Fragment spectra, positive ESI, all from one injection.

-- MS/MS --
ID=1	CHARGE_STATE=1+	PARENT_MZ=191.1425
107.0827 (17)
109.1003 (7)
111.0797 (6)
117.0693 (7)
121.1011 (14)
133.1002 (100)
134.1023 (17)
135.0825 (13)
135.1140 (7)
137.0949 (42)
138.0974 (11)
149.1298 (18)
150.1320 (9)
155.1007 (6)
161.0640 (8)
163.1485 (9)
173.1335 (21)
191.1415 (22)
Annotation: The ion is C13H19O+. Retention 3.5 min.
Peak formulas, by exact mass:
- 109.1003 C8H13+ (loss of C5H6O)
- 111.0797 C7H11O+ (loss of C6H8)
- 117.0693 C9H9+ (loss of C4H10O)
- 121.1011 C9H13+ (loss of C4H6O)
- 133.1002 C10H13+ (loss of C3H6O)
- 137.0949 C9H13O+ (loss of C4H6)
- 149.1298 C11H17+ (loss of C2H2O)
- 163.1485 C12H19+ (loss of CO)
- 173.1335 C13H17+ (loss of H2O)
- 191.1415 precursor

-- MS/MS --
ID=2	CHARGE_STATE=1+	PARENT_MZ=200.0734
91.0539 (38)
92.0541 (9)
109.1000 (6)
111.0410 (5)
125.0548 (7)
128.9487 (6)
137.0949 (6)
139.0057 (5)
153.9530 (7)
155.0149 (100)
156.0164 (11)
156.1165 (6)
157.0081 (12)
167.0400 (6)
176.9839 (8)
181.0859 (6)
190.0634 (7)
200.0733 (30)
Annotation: The ion is C9H14NO2S+. Likely class: Benzene and substituted derivatives. Retention 3.7 min.
Peak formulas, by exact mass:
- 91.0539 C7H7+
- 92.0541 C3H10NS+
- 109.1000 C8H13+ (loss of CHNO2S)
- 137.0949 C9H13O+ (loss of HNOS)
- 155.0149 C7H7O2S+ (loss of C2H7N)
- 200.0733 precursor

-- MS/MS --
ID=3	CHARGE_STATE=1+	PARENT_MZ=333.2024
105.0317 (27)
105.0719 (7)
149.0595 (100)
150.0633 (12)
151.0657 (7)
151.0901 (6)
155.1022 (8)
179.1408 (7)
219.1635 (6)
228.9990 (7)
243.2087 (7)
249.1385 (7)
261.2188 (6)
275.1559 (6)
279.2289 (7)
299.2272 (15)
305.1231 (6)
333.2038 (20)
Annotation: The ion is C18H30NaO4+. This ion alone may not settle the call. Retention 4.9 min.
Peak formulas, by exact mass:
- 149.0595 C9H9O2+
- 155.1022 C7H16NaO2+
- 333.2038 precursor

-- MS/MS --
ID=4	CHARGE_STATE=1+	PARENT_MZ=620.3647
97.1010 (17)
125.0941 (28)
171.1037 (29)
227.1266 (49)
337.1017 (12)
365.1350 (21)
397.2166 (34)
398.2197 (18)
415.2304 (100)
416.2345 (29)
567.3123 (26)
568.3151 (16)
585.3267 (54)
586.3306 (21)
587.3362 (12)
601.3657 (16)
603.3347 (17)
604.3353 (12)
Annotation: The ion is C30H54NO12+. Retention 5.2 min.
Peak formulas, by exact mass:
- 97.1010 C7H13+
- 125.0941 C8H13O+
- 227.1266 C12H19O4+
- 397.2166 C21H33O7+
- 398.2197 C20H32NO7+
- 415.2304 C21H35O8+
- 567.3123 C30H47O10+ (loss of 2 H2O + NH3)
- 568.3151 C29H46NO10+ (loss of CH8O2)
- 585.3267 C30H49O11+ (loss of H2O + NH3)
- 603.3347 C30H51O12+ (loss of NH3)
- 604.3353 C29H50NO12+ (loss of CH4)

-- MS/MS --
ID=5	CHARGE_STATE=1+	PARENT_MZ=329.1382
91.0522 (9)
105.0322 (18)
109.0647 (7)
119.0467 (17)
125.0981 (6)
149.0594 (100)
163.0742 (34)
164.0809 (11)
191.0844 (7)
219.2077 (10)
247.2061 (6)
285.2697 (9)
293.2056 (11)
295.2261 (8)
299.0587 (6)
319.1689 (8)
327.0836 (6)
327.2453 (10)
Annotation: The ion is C19H21O5+. Retention 5.7 min.
Peak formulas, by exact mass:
- 91.0522 C7H7+
- 105.0322 C7H5O+
- 109.0647 C7H9O+
- 119.0467 C8H7O+
- 149.0594 C9H9O2+
- 163.0742 C10H11O2+
- 191.0844 C15H11+

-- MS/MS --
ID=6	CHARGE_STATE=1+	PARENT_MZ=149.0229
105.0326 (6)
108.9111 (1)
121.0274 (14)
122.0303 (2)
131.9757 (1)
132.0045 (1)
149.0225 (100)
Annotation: The ion is C8H5O3+. Retention 6.3 min.
Peak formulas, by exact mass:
- 105.0326 C7H5O+ (loss of CO2)
- 121.0274 C7H5O2+ (loss of CO)
- 149.0225 precursor

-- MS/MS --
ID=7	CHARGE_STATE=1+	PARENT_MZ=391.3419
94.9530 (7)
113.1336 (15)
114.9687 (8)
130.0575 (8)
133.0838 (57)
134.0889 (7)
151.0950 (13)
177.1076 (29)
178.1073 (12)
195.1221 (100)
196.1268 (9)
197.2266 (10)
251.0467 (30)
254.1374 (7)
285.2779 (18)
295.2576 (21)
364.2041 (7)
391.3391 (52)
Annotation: Likely formula C22H46O5 ([M+H]+, ion C22H47O5+). Likely class: Organooxygen compounds. Retention 7.4 min.
Peak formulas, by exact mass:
- 113.1336 C8H17+
- 151.0950 C6H15O4+
- 195.1221 C8H19O5+
- 197.2266 C14H29+
- 285.2779 C18H37O2+
- 391.3391 precursor
Possible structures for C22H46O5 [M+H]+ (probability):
- 2-[2-[2-(2-tetradecoxyethoxy)ethoxy]ethoxy]ethanol, CCCCCCCCCCCCCCOCCOCCOCCOCCO, p=0.44
- 2-[2-[2-(2-tetradecan-6-yloxyethoxy)ethoxy]ethoxy]ethanol, CCCCCCCCC(CCCCC)OCCOCCOCCOCCO, p=0.06
- 2-[2-[2-(2-tetradecan-7-yloxyethoxy)ethoxy]ethoxy]ethanol, CCCCCCCC(CCCCCC)OCCOCCOCCOCCO, p=0.05
- other, p=0.45

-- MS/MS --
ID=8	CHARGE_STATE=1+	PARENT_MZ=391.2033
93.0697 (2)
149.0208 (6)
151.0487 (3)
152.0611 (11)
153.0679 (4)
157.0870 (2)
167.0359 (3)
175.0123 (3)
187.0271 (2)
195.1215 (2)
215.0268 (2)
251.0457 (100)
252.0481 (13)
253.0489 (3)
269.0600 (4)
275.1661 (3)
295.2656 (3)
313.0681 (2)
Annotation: Likely formula C22H31O4P ([M+H]+, ion C22H32O4P+). Likely class: Organic phosphoric acids and derivatives. Retention 7.5 min.
Peak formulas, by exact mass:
- 251.0457 C12H12O4P+
Possible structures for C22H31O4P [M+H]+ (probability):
- Isodecyl diphenyl phosphate, CC(C)CCCCCCCOP(=O)(Oc1ccccc1)Oc1ccccc1, p=0.30
- decyl diphenyl phosphate, CCCCCCCCCCOP(=O)(Oc1ccccc1)Oc1ccccc1, p=0.07
- 3-ethyloctan-3-yl diphenyl phosphate, CCCCCC(CC)(CC)OP(=O)(Oc1ccccc1)Oc1ccccc1, p=0.05
- 3,7-dimethyloctyl diphenyl phosphate, CC(C)CCCC(C)CCOP(=O)(Oc1ccccc1)Oc1ccccc1, p=0.03
- other, p=0.55

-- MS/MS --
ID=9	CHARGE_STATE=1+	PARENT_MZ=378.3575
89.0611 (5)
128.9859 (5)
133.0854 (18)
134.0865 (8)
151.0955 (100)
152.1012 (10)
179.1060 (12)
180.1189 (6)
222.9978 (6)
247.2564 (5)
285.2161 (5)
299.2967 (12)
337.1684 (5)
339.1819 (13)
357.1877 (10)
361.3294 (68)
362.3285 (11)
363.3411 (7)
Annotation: Likely formula C21H44O4 ([M+NH4]+, ion C21H48NO4+). Retention 7.7 min.
Peak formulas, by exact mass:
- 151.0955 C6H15O4+
- 361.3294 C21H45O4+ (loss of NH3)
- 362.3285 C20H44NO4+ (loss of CH4)
Possible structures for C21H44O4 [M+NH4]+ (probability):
- 2-[2-(2-pentadecoxyethoxy)ethoxy]ethanol, CCCCCCCCCCCCCCCOCCOCCOCCO, p=0.23
- CC(C)CCCCCCCCCCCCOCCOCCOCCO (in silico), p=0.04
- other, p=0.73

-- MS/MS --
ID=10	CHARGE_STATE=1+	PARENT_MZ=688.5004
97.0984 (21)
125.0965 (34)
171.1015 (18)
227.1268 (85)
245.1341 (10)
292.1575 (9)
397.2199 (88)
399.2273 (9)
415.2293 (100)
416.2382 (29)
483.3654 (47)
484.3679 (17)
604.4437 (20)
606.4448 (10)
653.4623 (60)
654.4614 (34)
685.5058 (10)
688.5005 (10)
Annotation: The ion is C37H70NO10+. Likely class: Glycerolipids. Retention 8.3 min.
Peak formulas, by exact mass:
- 125.0965 C8H13O+
- 171.1015 C9H15O3+
- 227.1268 C12H19O4+
- 245.1341 C12H21O5+
- 415.2293 C21H35O8+
- 483.3654 C28H51O6+
- 604.4437 C32H62NO9+ (loss of C5H8O)
- 653.4623 C37H65O9+ (loss of H2O + NH3)
- 654.4614 C36H64NO9+ (loss of CH6O)
- 688.5005 precursor

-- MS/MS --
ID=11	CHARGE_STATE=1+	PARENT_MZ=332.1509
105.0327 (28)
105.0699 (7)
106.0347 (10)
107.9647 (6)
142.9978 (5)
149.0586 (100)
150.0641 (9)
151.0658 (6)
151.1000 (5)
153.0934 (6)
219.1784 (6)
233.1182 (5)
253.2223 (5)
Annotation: Best structure, with high confidence: Diethylene glycol dibenzoate, O=C(OCCOCCOC(=O)c1ccccc1)c1ccccc1 (C18H18O5, [M+NH4]+). Likely class: Benzene and substituted derivatives. Retention 8.8 min.
Peak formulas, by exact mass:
- 105.0327 C7H5O+ benzoyl
- 105.0699 C8H9+
- 142.9978 C5H3O5+
- 149.0586 C9H9O2+ (piece *CCOC(=O)c1ccccc1)
Possible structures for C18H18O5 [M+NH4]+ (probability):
- Diethylene glycol dibenzoate, O=C(OCCOCCOC(=O)c1ccccc1)c1ccccc1, p=0.95
- other, p=0.05

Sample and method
Source: Homo sapiens
Acquired on: maXis
Material: skin swab
Project: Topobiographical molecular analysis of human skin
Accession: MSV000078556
